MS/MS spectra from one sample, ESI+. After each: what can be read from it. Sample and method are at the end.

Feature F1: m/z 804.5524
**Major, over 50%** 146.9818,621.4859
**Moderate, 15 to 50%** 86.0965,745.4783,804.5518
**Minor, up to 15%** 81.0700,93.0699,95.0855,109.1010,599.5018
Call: Composition C44H80NNaO8P+; not identified further. Likely class: Glycerophospholipids. RT 6.6 min.
Annotated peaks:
  m/z 81.0700 C6H9+
  m/z 86.0965 C5H12N+
  m/z 93.0699 C7H9+
  m/z 95.0855 C7H11+
  m/z 109.1010 C8H13+
  m/z 146.9818 C2H5NaO4P+
  m/z 745.4783 C41H71NaO8P+
  m/z 804.5518 precursor

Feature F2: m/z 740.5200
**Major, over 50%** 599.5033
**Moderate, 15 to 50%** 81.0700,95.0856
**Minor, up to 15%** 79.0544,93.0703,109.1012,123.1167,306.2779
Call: [M+H]+ of PE 36:4, C41H74NO8P (rule-based lipid annotation). RT 6.7 min.
Annotated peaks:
  m/z 79.0544 C6H7+
  m/z 81.0700 C6H9+
  m/z 93.0703 C7H9+
  m/z 95.0856 C7H11+
  m/z 109.1012 C8H13+
  m/z 123.1167 C9H15+
  m/z 599.5033 C39H67O4+

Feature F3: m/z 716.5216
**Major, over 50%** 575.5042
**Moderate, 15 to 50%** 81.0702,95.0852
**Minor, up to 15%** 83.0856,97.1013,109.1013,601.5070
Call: Lipid: PE 34:2 (C39H74NO8P, [M+H]+). Only the total of carbons and double bonds is known. RT 6.7 min.
Annotated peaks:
  m/z 81.0702 C6H9+
  m/z 83.0856 C6H11+
  m/z 95.0852 C7H11+
  m/z 97.1013 C7H13+
  m/z 109.1013 C8H13+
  m/z 575.5042 C37H67O4+

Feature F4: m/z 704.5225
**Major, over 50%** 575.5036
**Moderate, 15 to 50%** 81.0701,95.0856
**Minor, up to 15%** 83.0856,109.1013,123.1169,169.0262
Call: Composition C38H75NO8P+; not identified further. RT 6.7 min.
Annotated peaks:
  m/z 81.0701 C6H9+
  m/z 83.0856 C6H11+
  m/z 95.0856 C7H11+
  m/z 109.1013 C8H13+
  m/z 123.1169 C9H15+
  m/z 169.0262 C4H10O5P+
  m/z 575.5036 C37H67O4+

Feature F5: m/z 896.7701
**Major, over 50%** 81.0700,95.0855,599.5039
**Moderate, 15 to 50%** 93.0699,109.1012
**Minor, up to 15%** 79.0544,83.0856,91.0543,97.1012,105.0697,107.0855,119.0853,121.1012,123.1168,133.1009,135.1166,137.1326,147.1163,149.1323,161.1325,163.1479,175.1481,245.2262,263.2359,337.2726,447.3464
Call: triacylglycerol; TG 54:6; C57H98O6; [M+NH4]+. RT 6.7 min.
Annotated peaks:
  m/z 79.0544 C6H7+
  m/z 81.0700 C6H9+
  m/z 83.0856 C6H11+
  m/z 91.0543 C7H7+
  m/z 93.0699 C7H9+
  m/z 95.0855 C7H11+
  m/z 97.1012 C7H13+
  m/z 105.0697 C8H9+
  m/z 107.0855 C8H11+
  m/z 109.1012 C8H13+
  m/z 119.0853 C9H11+
  m/z 121.1012 C9H13+
  m/z 123.1168 C9H15+
  m/z 133.1009 C10H13+
  m/z 135.1166 C10H15+
  m/z 137.1326 C10H17+
  m/z 147.1163 C11H15+
  m/z 149.1323 C11H17+
  m/z 161.1325 C12H17+
  m/z 163.1479 C12H19+
  m/z 175.1481 C13H19+
  m/z 245.2262 C18H29+
  m/z 337.2726 C21H37O3+
  m/z 447.3464 C28H47O4+
  m/z 599.5039 C39H67O4+

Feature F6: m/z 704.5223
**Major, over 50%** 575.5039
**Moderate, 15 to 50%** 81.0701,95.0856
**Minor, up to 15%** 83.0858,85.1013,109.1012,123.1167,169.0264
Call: Composition C38H75NO8P+; not identified further. Likely class: Glycerophospholipids. RT 6.6 min.
Annotated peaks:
  m/z 81.0701 C6H9+
  m/z 83.0858 C6H11+
  m/z 85.1013 C6H13+
  m/z 95.0856 C7H11+
  m/z 109.1012 C8H13+
  m/z 123.1167 C9H15+
  m/z 169.0264 C4H10O5P+
  m/z 575.5039 C37H67O4+

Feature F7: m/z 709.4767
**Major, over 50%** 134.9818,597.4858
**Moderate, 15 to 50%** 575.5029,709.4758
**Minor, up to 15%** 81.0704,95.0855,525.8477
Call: C38H71NaO8P+; most likely C38H71O8P as [M+Na]+. No structure assigned. Likely class: Glycerophospholipids. RT 6.7 min.
Chance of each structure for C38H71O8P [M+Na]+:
  30% CCCCCC=CCC=CCCCCCCCC(=O)OC(COC(=O)CCCCCCCCCCCCCCC)COP(=O)(O)OC
  5% CCCCCC=CCC=CCCCCCCCC(=O)OCC(COP(=O)(O)OC)OC(=O)CCCCCCCCCCCCCCC (in silico)
  4% CCCCCCC=CCC=CCCCCCCCC(=O)OC(COC(=O)CCCCCCCCCCCCCC)COP(=O)(O)OC
  3% CCCCCC=CCC=CCCCCCCCCCC(=O)OC(COC(=O)CCCCCCCCCCCCC)COP(=O)(O)OC
  58% none of these
Annotated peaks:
  m/z 81.0704 C6H9+
  m/z 95.0855 C7H11+
  m/z 134.9818 CH5NaO4P+
  m/z 709.4758 precursor

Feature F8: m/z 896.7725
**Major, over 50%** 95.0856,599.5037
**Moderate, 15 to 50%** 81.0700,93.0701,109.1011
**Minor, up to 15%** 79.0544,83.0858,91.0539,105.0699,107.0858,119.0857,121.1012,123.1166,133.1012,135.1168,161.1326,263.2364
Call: triacylglycerol; TG 54:6; C57H98O6; [M+NH4]+. RT 6.7 min.
Annotated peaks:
  m/z 79.0544 C6H7+
  m/z 81.0700 C6H9+
  m/z 83.0858 C6H11+
  m/z 91.0539 C7H7+
  m/z 93.0701 C7H9+
  m/z 95.0856 C7H11+
  m/z 105.0699 C8H9+
  m/z 107.0858 C8H11+
  m/z 109.1011 C8H13+
  m/z 119.0857 C9H11+
  m/z 121.1012 C9H13+
  m/z 123.1166 C9H15+
  m/z 133.1012 C10H13+
  m/z 135.1168 C10H15+
  m/z 161.1326 C12H17+
  m/z 263.2364 C18H31O+
  m/z 599.5037 C39H67O4+

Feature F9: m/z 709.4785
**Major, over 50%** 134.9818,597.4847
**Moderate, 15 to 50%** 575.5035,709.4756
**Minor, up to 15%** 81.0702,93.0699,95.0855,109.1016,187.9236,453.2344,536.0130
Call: C38H71NaO8P+; most likely C38H71O8P as [M+Na]+. No structure assigned. RT 6.6 min.
Chance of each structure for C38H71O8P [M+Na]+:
  30% CCCCCC=CCC=CCCCCCCCC(=O)OC(COC(=O)CCCCCCCCCCCCCCC)COP(=O)(O)OC
  5% CCCCCC=CCC=CCCCCCCCC(=O)OCC(COP(=O)(O)OC)OC(=O)CCCCCCCCCCCCCCC (in silico)
  4% CCCCCCC=CCC=CCCCCCCCC(=O)OC(COC(=O)CCCCCCCCCCCCCC)COP(=O)(O)OC
  3% CCCCCC=CCC=CCCCCCCCCCC(=O)OC(COC(=O)CCCCCCCCCCCCC)COP(=O)(O)OC
  58% none of these
Annotated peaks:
  m/z 81.0702 C6H9+
  m/z 93.0699 C7H9+
  m/z 95.0855 C7H11+
  m/z 109.1016 C8H13+
  m/z 134.9818 CH5NaO4P+
  m/z 709.4756 precursor

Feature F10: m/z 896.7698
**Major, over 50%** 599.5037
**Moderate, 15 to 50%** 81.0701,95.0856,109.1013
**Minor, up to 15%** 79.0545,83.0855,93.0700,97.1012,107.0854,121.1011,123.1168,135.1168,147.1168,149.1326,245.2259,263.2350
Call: [M+NH4]+ of TG 54:6, C57H98O6 (rule-based lipid annotation). RT 6.7 min.
Annotated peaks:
  m/z 79.0545 C6H7+
  m/z 81.0701 C6H9+
  m/z 83.0855 C6H11+
  m/z 93.0700 C7H9+
  m/z 95.0856 C7H11+
  m/z 97.1012 C7H13+
  m/z 107.0854 C8H11+
  m/z 109.1013 C8H13+
  m/z 121.1011 C9H13+
  m/z 123.1168 C9H15+
  m/z 135.1168 C10H15+
  m/z 147.1168 C11H15+
  m/z 149.1326 C11H17+
  m/z 245.2259 C18H29+
  m/z 599.5037 C39H67O4+

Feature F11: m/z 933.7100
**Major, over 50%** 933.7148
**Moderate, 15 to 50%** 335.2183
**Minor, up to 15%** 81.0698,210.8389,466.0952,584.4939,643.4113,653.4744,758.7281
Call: No annotation. RT 6.7 min.

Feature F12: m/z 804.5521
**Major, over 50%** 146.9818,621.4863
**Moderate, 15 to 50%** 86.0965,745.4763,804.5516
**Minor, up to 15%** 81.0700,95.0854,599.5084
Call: Composition C44H80NNaO8P+; not identified further. Likely class: Glycerophospholipids. RT 6.7 min.
Annotated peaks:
  m/z 81.0700 C6H9+
  m/z 86.0965 C5H12N+
  m/z 95.0854 C7H11+
  m/z 146.9818 C2H5NaO4P+
  m/z 599.5084 C42H65NO+•
  m/z 745.4763 C41H71NaO8P+
  m/z 804.5516 precursor

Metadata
Organism: Zea mays
Instrument: Q-Exactive
Preparation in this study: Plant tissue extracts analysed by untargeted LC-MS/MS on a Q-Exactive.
Material: root
Treatment: uninoculated control
Time: time point T4
Data set: Corn Time Laps II
Tags: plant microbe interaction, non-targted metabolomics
